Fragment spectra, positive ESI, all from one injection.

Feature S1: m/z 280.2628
95.0850   14 C7H11+
97.1006   7 C7H13+
100.0753   4 C5H10NO+
107.0852   3
109.1008   16 C8H13+
111.1164   4 C8H15+
114.0910   8 C6H12NO+
119.0851   4
121.1008   7 C9H13+
123.1165   11 C9H15+
125.0958   3
128.1067   8 C7H14NO+
133.1008   7 C10H13+
135.1166   9 C10H15+
137.1322   7 C10H17+
139.1115   4
142.1223   8 C8H16NO+
147.1166   8 C11H15+
149.1322   11 C11H17+
151.1478   9 C11H19+
153.1272   3
156.1381   5 C9H18NO+
161.1322   8
163.1478   9 C12H19+
165.1635   11 C12H21+
167.1427   4
170.1537   5 C10H20NO+
175.1476   7
179.1792   9 C13H23+
184.1693   5 C11H22NO+
189.1635   6
198.1847   5 C12H24NO+
221.2259   5 C16H29+
245.2260   68 C18H29+
263.2364   96 C18H31O+
280.2628   100 C18H34NO+ precursor
The ion is C18H34NO+. Retention 8.7 min.

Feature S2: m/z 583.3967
109.1010   4 C8H13+
121.1010   6 C9H13+
133.1009   4 C10H13+
135.1166   8 C10H15+
207.1014   4
217.0855   3
219.1014   16 C13H15O3+
221.0806   3
223.0964   9 C12H15O4+
235.0963   24 C13H15O4+
237.1119   3
239.0913   5 C12H15O5+
259.1327   4
271.1323   7 C17H19O3+
275.1640   3
277.1431   4
283.1325   12 C18H19O3+
287.1273   4
289.1432   19 C17H21O4+
291.1585   23 C17H23O4+
301.1433   10 C18H21O4+
307.1536   17 C17H23O5+
319.1529   5 C18H23O5+
331.1892   4 C20H27O4+
337.1794   4
339.1951   7 C22H27O3+
343.1897   10 C21H27O4+
355.1899   22 C22H27O4+
357.2050   11 C22H29O4+
359.2195   4
361.1999   6 C21H29O5+
373.1998   16 C22H29O5+
375.2159   8 C22H31O5+
391.2107   100 C22H31O6+
445.2586   3
459.2744   4 C27H39O6+
Ion C36H55O6+, likely [M+H]+ of C36H54O6; structure open. Retention 8.8 min.

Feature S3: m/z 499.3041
135.1165   27 C10H15+
147.0801   20 C10H11O+
221.0803   11 C12H13O4+
239.0911   9 C12H15O5+
259.1324   10 C16H19O3+
261.1111   7 C15H17O4+
269.1172   8 C17H17O3+
273.1478   9 C17H21O3+
275.1271   10 C16H19O4+
277.1417   8 C16H21O4+
279.1219   12 C15H19O5+
287.1273   15 C17H19O4+
305.1366   12 C17H21O5+
327.1942   7 C21H27O3+
329.1747   16 C20H25O4+
331.1901   7 C20H27O4+
337.1794   7 C22H25O3+
339.1581   7 C21H23O4+
343.1884   8 C21H27O4+
345.1703   7 C20H25O5+
347.1845   18 C20H27O5+
355.1897   20 C22H27O4+
357.1709   15
359.1833   12 C21H27O5+
373.1996   23 C22H29O5+
374.1714   7 C21H26O6+•
375.1808   29 C21H27O6+
411.2523   16 C26H35O4+
413.2331   10 C25H33O5+
425.2301   15 C26H33O5+
429.2623   15 C26H37O5+
430.2342   31 C25H34O6+•
431.2417   18 C25H35O6+
443.2416   39 C26H35O6+
481.2897   17
499.3015   100 C30H43O6+ precursor
Best ion formula, uncertain: C30H43O6+. Retention 8.8 min.

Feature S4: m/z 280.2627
95.0850   14 C7H11+
97.1006   8 C7H13+
100.0752   5 C5H10NO+
107.0852   3
109.1008   15 C8H13+
111.1165   4
114.0910   8 C6H12NO+
119.0850   4 C9H11+
121.1009   7 C9H13+
123.1165   11 C9H15+
128.1067   8 C7H14NO+
133.1008   8 C10H13+
135.1165   8 C10H15+
137.1323   7 C10H17+
139.1114   3
142.1223   7 C8H16NO+
147.1166   8 C11H15+
149.1322   10 C11H17+
151.1479   9 C11H19+
153.1271   3
156.1378   6 C9H18NO+
161.1321   10
163.1478   9 C12H19+
165.1268   3
165.1634   11 C12H21+
167.1426   3
170.1537   5 C10H20NO+
175.1478   7
179.1791   9 C13H23+
184.1691   5 C11H22NO+
189.1636   6
198.1850   5 C12H24NO+
221.2258   5 C16H29+
245.2259   66 C18H29+
263.2364   94 C18H31O+
280.2627   100 C18H34NO+ precursor
The ion is C18H34NO+. Retention 8.9 min.

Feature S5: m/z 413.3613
93.0693   2 C7H9+
95.0850   10 C7H11+
97.0643   3 C6H9O+
97.1007   13 C7H13+
107.0851   3 C8H11+
109.1008   8 C8H13+
111.0801   3 C7H11O+
111.1164   6 C8H15+
115.0750   3 C6H11O2+
121.1009   8 C9H13+
123.1165   6 C9H15+
125.0957   7 C8H13O+
125.1320   2 C9H17+
129.0907   2 C7H13O2+
135.1165   11 C10H15+
137.1323   3 C10H17+
139.1115   9 C9H15O+
143.1064   2 C8H15O2+
149.1322   9 C11H17+
153.1271   7 C10H17O+
163.1478   7 C12H19+
167.1426   5 C11H19O+
177.1635   5 C13H21+
181.1583   4 C12H21O+
191.1792   3 C14H23+
195.1738   4 C13H23O+
205.1947   3 C15H25+
209.1896   2 C14H25O+
219.2102   2 C16H27+
223.2050   2 C15H27O+
251.2366   2 C17H31O+
289.1429   11
303.3039   8 C22H39+
321.3144   17 C22H41O+
395.3515   13 C25H47O3+
413.3619   100 C25H49O4+ precursor
Lipid MG 22:1 (C25H48O4, [M+H]+); chains and positions are not fixed. Retention 8.9 min.

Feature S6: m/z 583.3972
121.1008   5 C9H13+
133.1006   2
207.1015   3
219.1013   15 C13H15O3+
223.0961   7 C12H15O4+
235.0960   23 C13H15O4+
237.1119   3
239.0912   4 C12H15O5+
259.1325   3
271.1320   6 C17H19O3+
275.1636   4
277.1431   2
283.1323   12 C18H19O3+
287.1272   3
289.1428   16 C17H21O4+
291.1583   21 C17H23O4+
295.1531   2
301.1430   10 C18H21O4+
303.1584   3
307.1526   4
319.1530   6 C18H23O5+
331.1898   4 C20H27O4+
337.1789   4
339.1946   5 C22H27O3+
343.1894   9 C21H27O4+
355.1898   22 C22H27O4+
357.2051   9 C22H29O4+
359.2198   3
361.2003   6 C21H29O5+
373.2001   16 C22H29O5+
375.2152   7 C22H31O5+
379.2096   3
391.2104   100 C22H31O6+
441.2639   2
445.2568   4 C26H37O6+
459.2733   4 C27H39O6+
Ion C36H55O6+, likely [M+H]+ of C36H54O6; structure open. Retention 8.9 min.

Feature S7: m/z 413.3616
95.0851   10 C7H11+
97.0643   3 C6H9O+
97.1007   13 C7H13+
107.0852   3 C8H11+
109.1008   8 C8H13+
111.0803   3 C7H11O+
111.1164   8 C8H15+
115.0749   3 C6H11O2+
121.1009   8 C9H13+
123.1166   6 C9H15+
125.0957   7 C8H13O+
125.1320   2 C9H17+
129.0907   2 C7H13O2+
135.1165   10 C10H15+
137.1324   3 C10H17+
139.1116   9 C9H15O+
143.1067   2 C8H15O2+
149.1322   9 C11H17+
153.1271   8 C10H17O+
157.1219   2 C9H17O2+
163.1479   8 C12H19+
167.1427   6 C11H19O+
177.1634   5 C13H21+
181.1582   5 C12H21O+
191.1791   3 C14H23+
195.1741   3 C13H23O+
205.1945   3 C15H25+
209.1893   3 C14H25O+
219.2102   2 C16H27+
223.2051   2 C15H27O+
237.2205   2 C16H29O+
289.1428   6
303.3041   8 C22H39+
321.3144   16 C22H41O+
395.3517   13 C25H47O3+
413.3621   100 C25H49O4+ precursor
Lipid MG 22:1 (C25H48O4, [M+H]+); chains and positions are not fixed. Retention 9.1 min.

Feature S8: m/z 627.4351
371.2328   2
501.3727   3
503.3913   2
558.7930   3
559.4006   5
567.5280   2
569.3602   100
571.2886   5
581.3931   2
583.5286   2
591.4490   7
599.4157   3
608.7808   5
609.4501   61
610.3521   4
Not annotated. Retention 9.1 min.

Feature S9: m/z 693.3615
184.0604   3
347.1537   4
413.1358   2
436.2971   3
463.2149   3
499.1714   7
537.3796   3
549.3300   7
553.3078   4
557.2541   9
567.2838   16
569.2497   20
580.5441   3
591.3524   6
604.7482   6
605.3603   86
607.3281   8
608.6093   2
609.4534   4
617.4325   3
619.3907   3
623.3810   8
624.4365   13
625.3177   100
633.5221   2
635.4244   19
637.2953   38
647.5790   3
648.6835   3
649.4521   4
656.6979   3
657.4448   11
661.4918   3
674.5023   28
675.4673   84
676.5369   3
No annotation. Retention 9.2 min.

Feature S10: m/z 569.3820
121.1010   4 C9H13+
135.1166   3
207.1014   3
209.0802   4 C11H13O4+
219.1012   11 C13H15O3+
221.0805   18 C12H13O4+
223.0961   4
259.1327   3
261.1113   4
271.1322   5 C17H19O3+
275.1276   7 C16H19O4+
277.1429   24 C16H21O4+
283.1325   9 C18H19O3+
289.1429   9 C17H21O4+
293.1377   10 C16H21O5+
301.1427   12 C18H21O4+
317.1740   4
319.1531   4
323.1634   4 C21H23O3+
329.1742   8 C20H25O4+
339.1953   5 C22H27O3+
341.1740   19 C21H25O4+
345.2050   6 C21H29O4+
347.1845   5 C20H27O5+
357.2051   14 C22H29O4+
359.1845   37 C21H27O5+
375.2158   10 C22H31O5+
377.1953   100 C21H29O6+
397.2365   3
409.2363   5 C26H33O4+
415.2477   5 C25H35O5+
427.2470   8 C26H35O5+
433.2575   4
445.2575   5 C26H37O6+
483.3092   4
569.3769   3 C35H53O6+ precursor
Ion C35H53O6+, likely [M+H]+ of C35H52O6; structure open. Retention 9.2 min.

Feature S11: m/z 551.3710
109.1008   3
133.1009   4 C10H13+
135.1165   5 C10H15+
184.0730   3
209.0808   3
219.1013   5 C13H15O3+
221.0804   11 C12H13O4+
233.0807   5 C13H13O4+
271.1322   3
275.1273   11 C16H19O4+
275.1632   3
277.1429   24 C16H21O4+
283.1321   8 C18H19O3+
289.1426   8 C17H21O4+
293.1378   17 C16H21O5+
295.1935   30
301.1428   6 C18H21O4+
313.2028   6
323.1629   3
331.1901   4 C20H27O4+
339.1947   15 C22H27O3+
341.1739   29 C21H25O4+
343.1886   3
345.2054   3
357.2049   17 C22H29O4+
359.1843   100 C21H27O5+
391.2263   3
395.2238   4
397.2349   9 C25H33O4+
409.2360   12 C26H33O4+
413.2301   5 C25H33O5+
415.2454   8 C25H35O5+
427.2466   15 C26H35O5+
465.2980   6 C30H41O4+
483.3089   15 C30H43O5+
551.3635   6
Best ion formula, uncertain: C35H51O5+. Retention 9.3 min.

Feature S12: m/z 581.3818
95.0851   9 C7H11+
107.0853   9 C8H11+
109.1009   12 C8H13+
133.1010   14 C10H13+
135.1165   18 C10H15+
221.0805   16 C12H13O4+
235.0964   17 C13H15O4+
257.1163   9 C16H17O3+
275.1273   16 C16H19O4+
287.1277   16 C17H19O4+
289.1428   34 C17H21O4+
291.1583   33 C17H23O4+
293.1375   15 C16H21O5+
305.1379   21 C17H21O5+
307.1534   45 C17H23O5+
341.1745   26 C21H25O4+
343.1895   19 C21H27O4+
355.1902   37 C22H27O4+
359.1851   40 C21H27O5+
361.1996   16 C21H29O5+
371.1849   22 C22H27O5+
373.2002   37 C22H29O5+
377.1953   63 C21H29O6+
389.1951   100 C22H29O6+
411.2526   15 C26H35O4+
421.2383   11 C27H33O4+
427.2475   17 C26H35O5+
429.2628   10 C26H37O5+
439.2475   27 C27H35O5+
441.2624   9 C27H37O5+
445.2574   17 C26H37O6+
457.2582   31 C27H37O6+
495.3101   18 C31H43O5+
509.3264   16 C32H45O5+
513.3207   27 C31H45O6+
581.3849   26 C36H53O6+ precursor
Best ion formula, uncertain: C36H53O6+. Retention 9.3 min.

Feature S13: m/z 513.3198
135.1166   20 C10H15+
209.0809   6 C11H13O4+
221.0807   22 C12H13O4+
221.1173   8 C13H17O3+
239.0909   14 C12H15O5+
257.1165   6 C16H17O3+
259.1315   6 C16H19O3+
275.1274   11 C16H19O4+
277.1065   7 C15H17O5+
287.1273   23 C17H19O4+
289.1419   6 C17H21O4+
291.1581   9 C17H23O4+
293.1381   31 C16H21O5+
303.1220   6 C17H19O5+
305.1376   10 C17H21O5+
325.1789   7 C21H25O3+
337.1787   6 C22H25O3+
343.1897   20 C21H27O4+
355.1902   21 C22H27O4+
359.1849   17 C21H27O5+
361.2003   20 C21H29O5+
371.1851   13 C22H27O5+
373.2002   18 C22H29O5+
387.2155   13 C23H31O5+
388.1869   7 C22H28O6+•
389.1951   24 C22H29O6+
411.2524   16 C26H35O4+
421.2374   7
427.2472   6 C26H35O5+
429.2624   18 C26H37O5+
439.2475   21 C27H35O5+
444.2493   25 C26H36O6+•
445.2573   10 C26H37O6+
457.2581   48 C27H37O6+
495.3106   18 C31H43O5+
513.3207   100 C31H45O6+ precursor
The ion is C31H45O6+. Retention 9.4 min.

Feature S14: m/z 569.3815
109.1006   5 C8H13+
121.1011   6 C9H13+
135.1167   8 C10H15+
207.1012   6 C12H15O3+
209.0804   6 C11H13O4+
219.1013   10 C13H15O3+
221.0804   22 C12H13O4+
223.0965   8 C12H15O4+
261.1117   14 C15H17O4+
271.1324   7 C17H19O3+
275.1272   12 C16H19O4+
277.1427   39 C16H21O4+
283.1324   7 C18H19O3+
287.1277   6 C17H19O4+
289.1423   10 C17H21O4+
293.1380   40 C16H21O5+
301.1425   15 C18H21O4+
329.1740   8 C20H25O4+
339.1942   9 C22H27O3+
341.1740   22 C21H25O4+
343.1895   5 C21H27O4+
345.2044   9 C21H29O4+
347.1847   9 C20H27O5+
357.2051   27 C22H29O4+
359.1843   60 C21H27O5+
375.2150   23 C22H31O5+
376.2178   15
377.1942   100 C21H29O6+
409.2360   13 C26H33O4+
415.2471   10 C25H35O5+
427.2462   21 C26H35O5+
445.2552   11 C26H37O6+
483.3081   9 C30H43O5+
499.3416   6 C31H47O5+
501.3165   6
569.3747   13
Ion C35H53O6+, likely [M+H]+ of C35H52O6; structure open. Retention 9.4 min.

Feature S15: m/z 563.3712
133.1009   65 C10H13+
135.1168   7 C10H15+
177.0546   5 C10H9O3+
235.0964   10 C13H15O4+
247.0958   7 C14H15O4+
287.1276   10 C17H19O4+
289.1430   24 C17H21O4+
291.1585   36 C17H23O4+
305.1376   8 C17H21O5+
307.1536   100 C17H23O5+
325.1791   7 C21H25O3+
337.1794   28 C22H25O3+
343.1902   14 C21H27O4+
353.1734   6 C22H25O4+
355.1901   59 C22H27O4+
357.2046   8 C22H29O4+
359.1860   8 C21H27O5+
361.2015   6 C21H29O5+
371.1844   32 C22H27O5+
381.2055   8 C24H29O4+
391.2260   6 C26H31O3+
393.2419   41 C26H33O3+
409.2364   30 C26H33O4+
411.2515   9 C26H35O4+
421.2364   20 C27H33O4+
423.2532   9 C27H35O4+
427.2471   52 C26H35O5+
437.2672   6 C28H37O4+
439.2476   46 C27H35O5+
461.3054   8 C31H41O3+
477.2999   19 C31H41O4+
479.3154   9 C31H43O4+
495.3095   58 C31H43O5+
503.2447   13
545.3643   14
563.3738   59 C36H51O5+ precursor
Best ion formula, uncertain: C36H51O5+. Retention 9.4 min.

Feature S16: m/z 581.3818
107.0852   10 C8H11+
133.1008   14 C10H13+
135.1166   18 C10H15+
221.0803   12 C12H13O4+
235.0958   16 C13H15O4+
247.0959   12 C14H15O4+
247.1318   9 C15H19O3+
257.1163   12 C16H17O3+
275.1271   21 C16H19O4+
287.1270   10 C17H19O4+
289.1428   36 C17H21O4+
291.1583   21 C17H23O4+
293.1379   17 C16H21O5+
301.1431   13 C18H21O4+
305.1378   17 C17H21O5+
307.1534   52 C17H23O5+
341.1741   41 C21H25O4+
343.1894   14 C21H27O4+
355.1899   38 C22H27O4+
359.1845   45 C21H27O5+
361.2000   14 C21H29O5+
371.1852   9 C22H27O5+
373.2002   27 C22H29O5+
377.1949   100 C21H29O6+
389.1944   34 C22H29O6+
409.2372   11 C26H33O4+
411.2516   18 C26H35O4+
427.2467   26 C26H35O5+
439.2473   15 C27H35O5+
441.2616   9 C27H37O5+
445.2568   13 C26H37O6+
457.2578   16 C27H37O6+
495.3077   14 C31H43O5+
509.3253   12 C32H45O5+
513.3190   19 C31H45O6+
581.3828   26 C36H53O6+ precursor
Best ion formula, uncertain: C36H53O6+. Retention 9.5 min.

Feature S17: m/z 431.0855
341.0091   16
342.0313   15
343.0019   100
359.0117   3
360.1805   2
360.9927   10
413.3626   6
No annotation. Retention 9.7 min.

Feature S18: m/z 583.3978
109.1008   4 C8H13+
121.1010   6 C9H13+
133.1007   4 C10H13+
135.1166   7 C10H15+
219.1014   16 C13H15O3+
221.0805   5 C12H13O4+
223.0964   8 C12H15O4+
235.0961   19 C13H15O4+
239.0911   7 C12H15O5+
259.1327   5 C16H19O3+
271.1322   7 C17H19O3+
275.1275   4 C16H19O4+
277.1429   5 C16H21O4+
283.1324   12 C18H19O3+
287.1276   8 C17H19O4+
289.1429   17 C17H21O4+
291.1585   23 C17H23O4+
293.1377   4 C16H21O5+
295.1531   4 C16H23O5+
301.1430   12 C18H21O4+
305.1381   4
307.1533   10 C17H23O5+
319.1527   6 C18H23O5+
337.1794   4 C22H25O3+
339.1944   6 C22H27O3+
343.1900   17 C21H27O4+
345.2049   5 C21H29O4+
355.1902   18 C22H27O4+
357.2054   12 C22H29O4+
361.2003   25 C21H29O5+
373.2004   20 C22H29O5+
375.2157   10 C22H31O5+
379.2108   27 C21H31O6+
391.2110   100 C22H31O6+
459.2751   4 C27H39O6+
583.4044   6 C36H55O6+ precursor
Ion C36H55O6+, likely [M+H]+ of C36H54O6; structure open. Retention 9.7 min.

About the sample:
Source given for the study: soil microbial community
MS platform: LTQ Orbitrap Velos Pro
Material: arid grassland soil
Time: 90 min after wet-up
Method: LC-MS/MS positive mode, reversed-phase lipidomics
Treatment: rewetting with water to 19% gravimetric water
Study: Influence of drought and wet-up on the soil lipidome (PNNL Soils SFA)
